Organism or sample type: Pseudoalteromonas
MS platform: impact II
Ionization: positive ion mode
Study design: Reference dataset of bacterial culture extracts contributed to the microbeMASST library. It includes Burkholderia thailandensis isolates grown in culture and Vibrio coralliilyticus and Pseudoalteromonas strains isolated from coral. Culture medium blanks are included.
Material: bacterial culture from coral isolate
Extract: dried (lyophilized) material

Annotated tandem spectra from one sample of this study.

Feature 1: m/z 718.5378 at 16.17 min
strong (>30%): 95.0857 [C7H11+] 577.5186 [C37H69O4+ (C2H8NO4P lost)] 578.5223 718.5371 [C39H77NO8P+ precursor]
medium (5-30%): 71.0855 [C5H11+] 81.0702 [C6H9+] 83.0857 [C6H11+] 85.1012 [C6H13+] 97.1011 [C7H13+] 109.1015 [C8H13+] 111.1165 [C8H15+] 121.1012 [C9H13+] 123.1168 [C9H15+] 135.1169 [C10H15+] 251.2373 [C17H31O+] 253.2528 [C17H33O+] 294.2798 [C19H36NO+] 579.5244
Interpretation: Fragments are those of a phosphatidylethanolamine. Mass fits PE 34:1, C39H76NO8P, as [M+H]+.

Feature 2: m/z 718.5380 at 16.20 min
strong (>30%): 577.5190 [C37H69O4+ (C2H8NO4P lost)] 578.5222 718.5374 [C39H77NO8P+ precursor]
medium (5-30%): 81.0699 [C6H9+] 83.0857 [C6H11+] 85.1012 [C6H13+] 95.0857 [C7H11+] 97.1016 [C7H13+] 109.1014 [C8H13+] 111.1172 [C8H15+] 121.1011 [C9H13+] 123.1170 [C9H15+] 135.1172 [C10H15+] 251.2370 [C17H31O+] 253.2525 [C17H33O+] 294.2788 [C19H36NO+] 579.5259
weak (<5%): 325.2740 [C20H37O3+]
Interpretation: Lipid: PE 34:1 (C39H76NO8P, [M+H]+).

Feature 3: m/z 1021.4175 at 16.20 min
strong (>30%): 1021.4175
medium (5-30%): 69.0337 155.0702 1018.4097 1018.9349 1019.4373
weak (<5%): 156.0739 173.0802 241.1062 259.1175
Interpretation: Not annotated.

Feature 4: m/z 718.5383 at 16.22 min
strong (>30%): 577.5186 [C37H69O4+ (C2H8NO4P lost)] 578.5223 718.5364 [C39H77NO8P+ precursor]
medium (5-30%): 81.0700 [C6H9+] 83.0861 [C6H11+] 85.1013 [C6H13+] 95.0857 [C7H11+] 97.1016 [C7H13+] 109.1014 [C8H13+] 111.1169 [C8H15+] 121.1011 [C9H13+] 123.1172 [C9H15+] 135.1168 [C10H15+] 251.2370 [C17H31O+] 253.2525 [C17H33O+] 294.2786 [C19H36NO+] 579.5253
weak (<5%): 325.2750 [C20H37O3+]
Interpretation: Fragments are those of a phosphatidylethanolamine. Mass fits PE 34:1, C39H76NO8P, as [M+H]+.

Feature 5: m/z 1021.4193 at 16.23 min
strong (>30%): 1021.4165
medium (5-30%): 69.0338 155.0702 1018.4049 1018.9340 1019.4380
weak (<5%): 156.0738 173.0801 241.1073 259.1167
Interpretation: No confident match or formula.

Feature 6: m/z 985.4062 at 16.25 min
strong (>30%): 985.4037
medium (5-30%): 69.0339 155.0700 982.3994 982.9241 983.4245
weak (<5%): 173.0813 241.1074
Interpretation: Not annotated.

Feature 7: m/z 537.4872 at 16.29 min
strong (>30%): 251.2369 [C17H31O+] 269.2475 [C17H33O2+]
medium (5-30%): 81.0701 [C6H9+] 83.0857 [C6H11+] 93.0698 [C7H9+] 95.0855 [C7H11+] 97.1012 [C7H13+] 109.1014 [C8H13+] 111.1169 [C8H15+] 121.1016 [C9H13+] 125.0956 [C8H13O+] 135.1167 [C10H15+] 139.1118 [C9H15O+] 149.1324 [C11H17+] 233.2267 [C17H29+] 252.2405 270.2509 501.4665 [C34H61O2+ (2 H2O lost)]
Interpretation: The ion is C34H65O4+. Likely class: Fatty Acyls. Confidence 1.00.

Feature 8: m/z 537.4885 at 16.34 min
strong (>30%): 251.2367 [C17H31O+] 269.2471 [C17H33O2+]
medium (5-30%): 81.0701 [C6H9+] 83.0856 [C6H11+] 95.0857 [C7H11+] 97.1015 [C7H13+] 107.0858 [C8H11+] 109.1014 [C8H13+] 111.1167 [C8H15+] 121.1012 [C9H13+] 135.1169 [C10H15+] 139.1116 [C9H15O+] 149.1324 [C11H17+] 153.1272 [C10H17O+] 233.2263 [C17H29+] 252.2408 270.2504 501.4669 [C34H61O2+ (2 H2O lost)]
Interpretation: The ion is C34H65O4+. Confidence 1.00.

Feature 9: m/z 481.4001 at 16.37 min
strong (>30%): 72.0808 [C4H10N+] 86.0965 [C5H12N+] 116.0707 [C5H10NO2+] 350.3062 [C22H40NO2+ (C6H13NO2 lost)]
medium (5-30%): 70.0655 [C4H8N+] 132.1020 [C6H14NO2+] 322.3100 [C21H40NO+ (C7H13NO3 lost)] 336.3265 [C22H42NO+ (C6H11NO3 lost)] 351.3104 364.3206 [C23H42NO2+ (C5H11NO2 lost)] 365.3238
weak (<5%): 87.1002 117.0734
Interpretation: Likely formula C28H52N2O4 ([M+H]+, ion C28H53N2O4+). Confidence 0.99.

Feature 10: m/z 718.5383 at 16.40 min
strong (>30%): 577.5181 [C37H69O4+ (C2H8NO4P lost)] 578.5216 718.5362 [C39H77NO8P+ precursor]
medium (5-30%): 71.0857 [C5H11+] 81.0699 [C6H9+] 83.0855 [C6H11+] 85.1014 [C6H13+] 95.0855 [C7H11+] 97.1013 [C7H13+] 109.1011 [C8H13+] 111.1168 [C8H15+] 121.1011 [C9H13+] 123.1168 [C9H15+] 135.1170 [C10H15+] 251.2368 [C17H31O+] 253.2522 [C17H33O+] 294.2789 [C19H36NO+] 579.5247
Interpretation: PE 34:1, C39H76NO8P, [M+H]+; phosphatidylethanolamine by its class-specific fragments.

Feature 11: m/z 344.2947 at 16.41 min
strong (>30%): 105.0699 [C8H9+] 344.2943 [C23H38NO+ precursor]
medium (5-30%): 106.0730 122.0966 [C8H12N+]
Interpretation: The ion is C23H38NO+. Confidence 0.99.

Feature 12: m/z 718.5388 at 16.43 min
strong (>30%): 577.5178 [C37H69O4+ (C2H8NO4P lost)] 578.5213 718.5358 [C39H77NO8P+ precursor]
medium (5-30%): 71.0855 [C5H11+] 81.0698 [C6H9+] 83.0854 [C6H11+] 85.1014 [C6H13+] 95.0855 [C7H11+] 97.1010 [C7H13+] 109.1010 [C8H13+] 111.1166 [C8H15+] 121.1008 [C9H13+] 123.1166 [C9H15+] 135.1164 [C10H15+] 251.2360 [C17H31O+] 253.2516 [C17H33O+] 294.2791 [C19H36NO+] 579.5248
Interpretation: Lipid: PE 34:1 (C39H76NO8P, [M+H]+). Only the total of carbons and double bonds is known.

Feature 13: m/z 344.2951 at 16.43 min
strong (>30%): 105.0699 [C8H9+] 344.2940 [C23H38NO+ precursor]
medium (5-30%): 106.0727 122.0965 [C8H12N+]
weak (<5%): 79.0543 [C6H7+]
Interpretation: The ion is C23H38NO+. Confidence 0.99.

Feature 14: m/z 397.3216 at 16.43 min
strong (>30%): 144.0804 [C10H10N+]
medium (5-30%): 145.0839 161.1077 [C10H13N2+] 397.3204 [C26H41N2O+ precursor]
Interpretation: Likely formula C26H40N2O ([M+H]+, ion C26H41N2O+). Confidence 0.93.

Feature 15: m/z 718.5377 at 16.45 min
strong (>30%): 577.5192 [C37H69O4+ (C2H8NO4P lost)] 578.5222 718.5373 [C39H77NO8P+ precursor]
medium (5-30%): 71.0859 [C5H11+] 81.0700 [C6H9+] 83.0858 [C6H11+] 85.1014 [C6H13+] 95.0857 [C7H11+] 97.1013 [C7H13+] 109.1013 [C8H13+] 111.1171 [C8H15+] 121.1012 [C9H13+] 123.1171 [C9H15+] 135.1167 [C10H15+] 251.2372 [C17H31O+] 253.2522 [C17H33O+] 294.2798 [C19H36NO+] 579.5250
Interpretation: PE 34:1, C39H76NO8P, [M+H]+; phosphatidylethanolamine by its class-specific fragments.

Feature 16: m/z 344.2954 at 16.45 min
strong (>30%): 105.0699 [C8H9+] 344.2948 [C23H38NO+ precursor]
medium (5-30%): 106.0735 122.0963 [C8H12N+]
Interpretation: The ion is C23H38NO+. Confidence 0.99.

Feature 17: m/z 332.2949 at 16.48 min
strong (>30%): 105.0700 [C8H9+] 332.2948 [C22H38NO+ precursor]
medium (5-30%): 106.0737 122.0968 [C8H12N+]
weak (<5%): 79.0538 [C6H7+] 103.0540 [C8H7+]
Interpretation: Likely formula C22H37NO ([M+H]+, ion C22H38NO+). Confidence 0.72.
Chance of each structure for C22H37NO [M+H]+: phenylethylamide 331, CCCCCCCCCCCCCC(=O)NCCc1ccccc1 (10%); N-[(4-methylphenyl)methyl]tetradecanamide, CCCCCCCCCCCCCC(=O)NCc1ccc(C)cc1 (8%); not listed (82%)

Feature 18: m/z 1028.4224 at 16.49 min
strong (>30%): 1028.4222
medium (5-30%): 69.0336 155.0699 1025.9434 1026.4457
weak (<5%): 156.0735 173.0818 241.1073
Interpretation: Unknown.

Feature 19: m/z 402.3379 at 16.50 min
strong (>30%): 121.0648 [C8H9O+] 402.3361 [C26H44NO2+ precursor]
medium (5-30%): 93.0696 [C7H9+] 105.0702 [C8H9+] 122.0687 138.0910 [C8H12NO+]
weak (<5%): 91.0550 [C7H7+]
Interpretation: Likely formula C26H43NO2 ([M+H]+, ion C26H44NO2+). Confidence 0.92.

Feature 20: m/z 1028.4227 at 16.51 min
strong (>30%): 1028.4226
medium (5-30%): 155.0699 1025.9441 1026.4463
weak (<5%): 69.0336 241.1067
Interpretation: Not annotated.

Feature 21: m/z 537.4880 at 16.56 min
strong (>30%): 251.2365 [C17H31O+] 269.2469 [C17H33O2+]
medium (5-30%): 81.0699 [C6H9+] 83.0857 [C6H11+] 95.0854 [C7H11+] 97.1010 [C7H13+] 107.0854 [C8H11+] 109.1008 [C8H13+] 111.1167 [C8H15+] 121.1008 [C9H13+] 125.0957 [C8H13O+] 135.1165 [C10H15+] 139.1116 [C9H15O+] 149.1322 [C11H17+] 163.1477 [C12H19+] 233.2263 [C17H29+] 252.2394 501.4663 [C34H61O2+ (2 H2O lost)]
Interpretation: The ion is C34H65O4+. Confidence 1.00.

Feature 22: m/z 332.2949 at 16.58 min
strong (>30%): 105.0697 [C8H9+] 332.2941 [C22H38NO+ precursor]
medium (5-30%): 106.0732 122.0963 [C8H12N+]
Interpretation: Likely formula C22H37NO ([M+H]+, ion C22H38NO+). Confidence 1.00.

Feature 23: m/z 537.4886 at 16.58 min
strong (>30%): 251.2366 [C17H31O+] 269.2469 [C17H33O2+]
medium (5-30%): 69.0699 [C5H9+] 81.0699 [C6H9+] 83.0856 [C6H11+] 95.0856 [C7H11+] 97.1012 [C7H13+] 107.0855 [C8H11+] 109.1013 [C8H13+] 111.1166 [C8H15+] 121.1011 [C9H13+] 135.1165 [C10H15+] 139.1118 [C9H15O+] 149.1323 [C11H17+] 233.2264 [C17H29+] 252.2397 270.2511 501.4663 [C34H61O2+ (2 H2O lost)]
Interpretation: The ion is C34H65O4+. Confidence 1.00.

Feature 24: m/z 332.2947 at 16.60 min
strong (>30%): 105.0699 [C8H9+] 332.2946 [C22H38NO+ precursor]
medium (5-30%): 106.0733 122.0964 [C8H12N+]
Interpretation: Likely formula C22H37NO ([M+H]+, ion C22H38NO+). Confidence 0.97.
Chance of each structure for C22H37NO [M+H]+: phenylethylamide 331, CCCCCCCCCCCCCC(=O)NCCc1ccccc1 (30%); not listed (70%)

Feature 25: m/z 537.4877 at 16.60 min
strong (>30%): 251.2371 [C17H31O+] 269.2472 [C17H33O2+]
medium (5-30%): 69.0701 [C5H9+] 81.0701 [C6H9+] 83.0859 [C6H11+] 93.0700 [C7H9+] 95.0859 [C7H11+] 97.1012 [C7H13+] 107.0855 [C8H11+] 109.1012 [C8H13+] 111.1173 [C8H15+] 121.1014 [C9H13+] 135.1166 [C10H15+] 139.1119 [C9H15O+] 149.1322 [C11H17+] 163.1479 [C12H19+] 233.2265 [C17H29+] 252.2398
Interpretation: The ion is C34H65O4+. Confidence 1.00.

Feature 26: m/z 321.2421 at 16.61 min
strong (>30%): 165.1271 [C11H17O+ (C9H16O2 lost)] 321.2419 [C20H33O3+ precursor]
medium (5-30%): 81.0704 [C6H9+] 93.0695 [C7H9+] 95.0495 [C6H7O+] 95.0869 109.0648 [C7H9O+] 166.1315 289.2169 [C19H29O2+ (CH4O lost)]
weak (<5%): 105.0701 [C8H9+]
Interpretation: The ion is C20H33O3+. Confidence 0.99.

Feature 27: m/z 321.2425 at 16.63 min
strong (>30%): 165.1274 [C11H17O+ (C9H16O2 lost)] 321.2423 [C20H33O3+ precursor]
medium (5-30%): 95.0499 [C6H7O+] 95.0861 [C7H11+] 109.0649 [C7H9O+] 166.1313 289.2168 [C19H29O2+ (CH4O lost)]
weak (<5%): 81.0700 [C6H9+] 105.0708 [C8H9+] 123.0802 [C8H11O+ (C12H22O2 lost)]
Interpretation: The ion is C20H33O3+. Confidence 0.99.

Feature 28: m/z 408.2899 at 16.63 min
strong (>30%): 105.0703 [C8H9+] 408.2897 [C27H38NO2+ precursor]
medium (5-30%): 188.1443 [C13H18N+] 224.1434 [C16H18N+ (C11H20O2 lost)] 236.1427 [C17H18N+ (C10H20O2 lost)] 250.1597 [C18H20N+ (C9H18O2 lost)] 266.1924
Interpretation: Likely formula C27H37NO2 ([M+H]+, ion C27H38NO2+). Confidence 0.89.

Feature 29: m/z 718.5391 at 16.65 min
strong (>30%): 577.5187 [C37H69O4+ (C2H8NO4P lost)] 578.5225 718.5378 [C39H77NO8P+ precursor]
medium (5-30%): 71.0856 [C5H11+] 81.0701 [C6H9+] 83.0856 [C6H11+] 85.1014 [C6H13+] 95.0856 [C7H11+] 97.1013 [C7H13+] 109.1012 [C8H13+] 111.1168 [C8H15+] 121.1014 [C9H13+] 123.1169 [C9H15+] 135.1165 [C10H15+] 251.2370 [C17H31O+] 253.2531 [C17H33O+] 294.2789 [C19H36NO+] 579.5250
Interpretation: phosphatidylethanolamine; PE 34:1; C39H76NO8P; [M+H]+.
